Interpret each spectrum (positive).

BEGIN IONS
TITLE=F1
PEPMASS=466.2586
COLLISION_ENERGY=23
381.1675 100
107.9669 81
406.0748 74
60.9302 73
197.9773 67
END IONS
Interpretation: No confident match or formula. Observed at 18.7 min.

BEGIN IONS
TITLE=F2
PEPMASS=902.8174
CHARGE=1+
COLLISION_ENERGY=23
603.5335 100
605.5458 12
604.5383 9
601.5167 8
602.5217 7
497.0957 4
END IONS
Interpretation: [M+NH4]+ of TG 54:3, C57H104O6 (rule-based lipid annotation). Observed at 18.6 min.
Peaks: m/z 603.5335 C39H71O4+

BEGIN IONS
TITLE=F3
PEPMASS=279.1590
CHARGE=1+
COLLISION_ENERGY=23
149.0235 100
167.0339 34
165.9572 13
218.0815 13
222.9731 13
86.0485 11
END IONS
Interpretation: Likely formula C16H22O4 ([M+H]+, ion C16H23O4+). Class: Benzene and substituted derivatives. Confidence 0.96. Observed at 18.6 min.
Peaks: m/z 167.0339 C8H7O4+ | m/z 149.0235 C8H5O3+
Candidates for C16H22O4 [M+H]+, with the chance of each: Octyl hydrogen phthalate, CCCCCCCCOC(=O)c1ccccc1C(=O)O: 30% | Dibutyl phthalate, CCCCOC(=O)c1ccccc1C(=O)OCCCC: 4% | Diisobutyl phthalate, CC(C)COC(=O)c1ccccc1C(=O)OCC(C)C: 4% | something else: 62%

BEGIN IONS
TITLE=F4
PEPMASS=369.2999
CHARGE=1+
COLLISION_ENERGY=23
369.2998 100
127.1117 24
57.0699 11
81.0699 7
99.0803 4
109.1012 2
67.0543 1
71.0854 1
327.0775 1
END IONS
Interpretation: Composition C22H41O4+; not identified further. Class: Fatty Acyls. Possibly formed in the source. Confidence 1.00. Observed at 18.7 min.
Peaks: m/z 369.2998 precursor | m/z 127.1117 C8H15O+ | m/z 109.1012 C8H13+ | m/z 99.0803 C6H11O+ | m/z 81.0699 C6H9+ | m/z 71.0854 C5H11+ | m/z 67.0543 C5H7+ | m/z 57.0699 C4H9+

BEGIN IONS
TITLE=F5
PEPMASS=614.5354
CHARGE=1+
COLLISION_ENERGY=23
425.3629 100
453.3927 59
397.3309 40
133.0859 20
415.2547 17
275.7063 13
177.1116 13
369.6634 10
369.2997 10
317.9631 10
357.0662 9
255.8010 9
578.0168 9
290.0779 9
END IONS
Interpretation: Likely formula C36H68O6 ([M+NH4]+, ion C36H72NO6+). Class: Glycerolipids. Confidence 0.96. Observed at 18.7 min.
Peaks: m/z 453.3927 C28H53O4+ | m/z 425.3629 C26H49O4+ | m/z 397.3309 C24H45O4+ | m/z 369.2997 C22H41O4+

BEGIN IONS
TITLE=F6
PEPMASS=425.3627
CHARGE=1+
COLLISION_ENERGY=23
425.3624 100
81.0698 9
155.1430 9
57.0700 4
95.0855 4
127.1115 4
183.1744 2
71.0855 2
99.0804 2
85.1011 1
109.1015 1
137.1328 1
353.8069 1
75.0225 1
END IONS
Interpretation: Composition C26H49O4+; not identified further. Possibly formed in the source. Confidence 1.00. Observed at 18.8 min.
Peaks: m/z 425.3624 precursor | m/z 183.1744 C12H23O+ | m/z 155.1430 C10H19O+ | m/z 137.1328 C10H17+ | m/z 127.1115 C8H15O+ | m/z 109.1015 C8H13+ | m/z 99.0804 C6H11O+ | m/z 95.0855 C7H11+ | m/z 85.1011 C6H13+ | m/z 81.0698 C6H9+ | m/z 71.0855 C5H11+ | m/z 57.0700 C4H9+

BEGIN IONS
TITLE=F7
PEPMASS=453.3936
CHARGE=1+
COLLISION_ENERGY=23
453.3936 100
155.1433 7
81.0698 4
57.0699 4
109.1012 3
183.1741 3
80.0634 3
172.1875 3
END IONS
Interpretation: Composition C28H53O4+; not identified further. Possibly formed in the source. Confidence 0.95. Observed at 18.8 min.
Peaks: m/z 453.3936 precursor | m/z 183.1741 C12H23O+ | m/z 155.1433 C10H19O+ | m/z 109.1012 C8H13+ | m/z 81.0698 C6H9+ | m/z 57.0699 C4H9+

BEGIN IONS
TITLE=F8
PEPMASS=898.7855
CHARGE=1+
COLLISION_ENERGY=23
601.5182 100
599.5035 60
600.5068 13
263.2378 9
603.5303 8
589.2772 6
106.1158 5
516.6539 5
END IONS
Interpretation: triacylglycerol; TG 54:5; C57H100O6; [M+NH4]+. Observed at 18.7 min.
Peaks: m/z 601.5182 C39H69O4+ | m/z 599.5035 C39H67O4+ | m/z 263.2378 C18H31O+

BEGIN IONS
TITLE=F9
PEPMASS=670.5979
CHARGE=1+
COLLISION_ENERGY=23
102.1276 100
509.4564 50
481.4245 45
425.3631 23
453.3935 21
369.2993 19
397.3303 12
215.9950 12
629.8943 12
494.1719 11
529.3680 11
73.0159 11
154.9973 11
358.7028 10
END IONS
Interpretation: Composition C40H80NO6+; not identified further. Class: Glycerolipids. Confidence 0.99. Observed at 18.7 min.
Peaks: m/z 509.4564 C32H61O4+ | m/z 481.4245 C30H57O4+ | m/z 453.3935 C28H53O4+ | m/z 425.3631 C26H49O4+ | m/z 397.3303 C24H45O4+ | m/z 369.2993 C22H41O4+

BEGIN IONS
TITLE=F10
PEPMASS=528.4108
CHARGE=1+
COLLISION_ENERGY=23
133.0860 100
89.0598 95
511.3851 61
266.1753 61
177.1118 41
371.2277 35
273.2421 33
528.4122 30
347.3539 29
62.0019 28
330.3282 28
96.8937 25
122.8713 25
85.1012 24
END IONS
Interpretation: Composition C26H58NO9+; not identified further. Class: Organooxygen compounds. Confidence 0.98. Observed at 18.7 min.
Peaks: m/z 528.4122 precursor | m/z 511.3851 C26H55O9+ (loss of NH3) | m/z 371.2277 C16H35O9+ | m/z 330.3282 C24H42+• | m/z 273.2421 C16H33O3+ | m/z 266.1753 C15H24NO3+ | m/z 177.1118 C8H17O4+ | m/z 133.0860 C6H13O3+ | m/z 89.0598 C4H9O2+ | m/z 85.1012 C6H13+

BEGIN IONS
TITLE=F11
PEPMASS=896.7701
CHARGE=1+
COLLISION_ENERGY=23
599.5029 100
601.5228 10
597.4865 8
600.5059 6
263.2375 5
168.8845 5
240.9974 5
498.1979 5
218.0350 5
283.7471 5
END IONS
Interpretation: triacylglycerol; TG 54:6; C57H98O6; [M+NH4]+. Observed at 18.8 min.
Peaks: m/z 599.5029 C39H67O4+ | m/z 597.4865 C39H65O4+ | m/z 263.2375 C18H31O+

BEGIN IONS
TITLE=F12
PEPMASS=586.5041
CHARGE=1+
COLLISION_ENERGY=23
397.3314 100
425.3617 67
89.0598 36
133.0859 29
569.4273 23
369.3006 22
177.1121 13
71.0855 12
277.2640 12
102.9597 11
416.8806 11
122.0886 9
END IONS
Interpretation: Ion formula probably C34H68NO6+. Observed at 18.6 min.
Peaks: m/z 425.3617 C26H49O4+ | m/z 397.3314 C24H45O4+ | m/z 369.3006 C22H41O4+ | m/z 71.0855 C5H11+

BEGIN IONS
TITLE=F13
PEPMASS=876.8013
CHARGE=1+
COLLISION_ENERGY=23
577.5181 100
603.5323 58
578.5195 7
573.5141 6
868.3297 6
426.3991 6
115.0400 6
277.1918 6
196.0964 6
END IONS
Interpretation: triacylglycerol; TG 52:2; C55H102O6; [M+NH4]+. Observed at 18.8 min.
Peaks: m/z 577.5181 C37H69O4+ | m/z 196.0964 C10H14NO3+

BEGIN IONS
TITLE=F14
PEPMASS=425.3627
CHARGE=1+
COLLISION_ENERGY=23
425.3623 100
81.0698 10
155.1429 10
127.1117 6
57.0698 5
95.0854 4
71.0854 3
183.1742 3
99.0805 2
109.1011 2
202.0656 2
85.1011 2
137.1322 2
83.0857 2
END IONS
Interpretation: Composition C26H49O4+; not identified further. Possibly formed in the source. Confidence 1.00. Observed at 18.6 min.
Peaks: m/z 425.3623 precursor | m/z 183.1742 C12H23O+ | m/z 155.1429 C10H19O+ | m/z 137.1322 C10H17+ | m/z 127.1117 C8H15O+ | m/z 109.1011 C8H13+ | m/z 99.0805 C6H11O+ | m/z 95.0854 C7H11+ | m/z 85.1011 C6H13+ | m/z 83.0857 C6H11+ | m/z 81.0698 C6H9+ | m/z 71.0854 C5H11+ | m/z 57.0698 C4H9+

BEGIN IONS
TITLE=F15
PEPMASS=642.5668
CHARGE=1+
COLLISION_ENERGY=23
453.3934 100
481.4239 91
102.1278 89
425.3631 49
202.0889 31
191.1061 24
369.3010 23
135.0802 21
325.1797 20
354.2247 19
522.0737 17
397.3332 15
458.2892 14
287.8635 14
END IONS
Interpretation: Composition C38H76NO6+; not identified further. Class: Glycerolipids. Confidence 1.00. Observed at 18.6 min.
Peaks: m/z 481.4239 C30H57O4+ | m/z 453.3934 C28H53O4+ | m/z 425.3631 C26H49O4+ | m/z 191.1061 C12H15O2+ | m/z 135.0802 C9H11O+

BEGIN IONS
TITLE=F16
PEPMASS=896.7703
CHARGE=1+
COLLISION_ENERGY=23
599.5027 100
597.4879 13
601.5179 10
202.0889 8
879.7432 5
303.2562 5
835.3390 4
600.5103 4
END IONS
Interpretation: Lipid: TG 54:6 (C57H98O6, [M+NH4]+). Only the total of carbons and double bonds is known. Observed at 18.6 min.
Peaks: m/z 879.7432 C57H99O6+ (loss of NH3) | m/z 601.5179 C39H69O4+ | m/z 599.5027 C39H67O4+ | m/z 597.4879 C39H65O4+

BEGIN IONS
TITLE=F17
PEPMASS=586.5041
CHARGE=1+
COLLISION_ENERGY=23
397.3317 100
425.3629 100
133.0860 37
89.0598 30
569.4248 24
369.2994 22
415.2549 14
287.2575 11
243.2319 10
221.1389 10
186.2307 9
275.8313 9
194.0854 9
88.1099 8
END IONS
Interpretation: Ion formula probably C34H68NO6+. Observed at 18.8 min.
Peaks: m/z 425.3629 C26H49O4+ | m/z 397.3317 C24H45O4+ | m/z 369.2994 C22H41O4+ | m/z 287.2575 C17H35O3+ | m/z 243.2319 C15H31O2+

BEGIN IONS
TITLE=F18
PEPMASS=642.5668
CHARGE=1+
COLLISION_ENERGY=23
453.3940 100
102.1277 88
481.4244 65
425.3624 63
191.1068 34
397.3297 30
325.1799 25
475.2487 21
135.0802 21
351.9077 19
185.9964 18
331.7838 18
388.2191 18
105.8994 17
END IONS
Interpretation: Composition C38H76NO6+; not identified further. Class: Glycerolipids. Confidence 1.00. Observed at 18.8 min.
Peaks: m/z 481.4244 C30H57O4+ | m/z 453.3940 C28H53O4+ | m/z 425.3624 C26H49O4+ | m/z 191.1068 C12H15O2+ | m/z 135.0802 C9H11O+

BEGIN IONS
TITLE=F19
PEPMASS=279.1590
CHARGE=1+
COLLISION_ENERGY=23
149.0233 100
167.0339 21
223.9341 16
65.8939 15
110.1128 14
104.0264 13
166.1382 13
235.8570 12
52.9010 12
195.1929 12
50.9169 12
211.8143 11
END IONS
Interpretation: Composition C16H23O4+; not identified further. Class: Benzene and substituted derivatives. Confidence 0.92. Observed at 18.8 min.
Peaks: m/z 167.0339 C8H7O4+ | m/z 149.0233 C8H5O3+ | m/z 104.0264 C7H4O+•
Candidates for C16H22O4 [M+H]+, with the chance of each: Dibutyl phthalate, CCCCOC(=O)c1ccccc1C(=O)OCCCC: 13% | Diisobutyl phthalate, CC(C)COC(=O)c1ccccc1C(=O)OCC(C)C: 6% | Octyl hydrogen phthalate, CCCCCCCCOC(=O)c1ccccc1C(=O)O: 6% | something else: 75%

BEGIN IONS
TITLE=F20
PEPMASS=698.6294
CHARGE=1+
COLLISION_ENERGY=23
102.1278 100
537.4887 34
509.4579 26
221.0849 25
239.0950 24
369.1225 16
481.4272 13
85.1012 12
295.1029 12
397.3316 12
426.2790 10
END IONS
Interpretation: Composition C42H84NO6+; not identified further. Class: Glycerolipids. Confidence 0.99. Observed at 18.6 min.
Peaks: m/z 537.4887 C34H65O4+ | m/z 397.3316 C24H45O4+ | m/z 85.1012 C6H13+

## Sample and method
Source: Homo sapiens
Mass spectrometer: Thermo Orbitrap Exploris 240
Material: cultured fibroblast cells
Strain: HFF-hTERT fibroblasts
Treatment: mock infection
Time: 72 hours post infection
This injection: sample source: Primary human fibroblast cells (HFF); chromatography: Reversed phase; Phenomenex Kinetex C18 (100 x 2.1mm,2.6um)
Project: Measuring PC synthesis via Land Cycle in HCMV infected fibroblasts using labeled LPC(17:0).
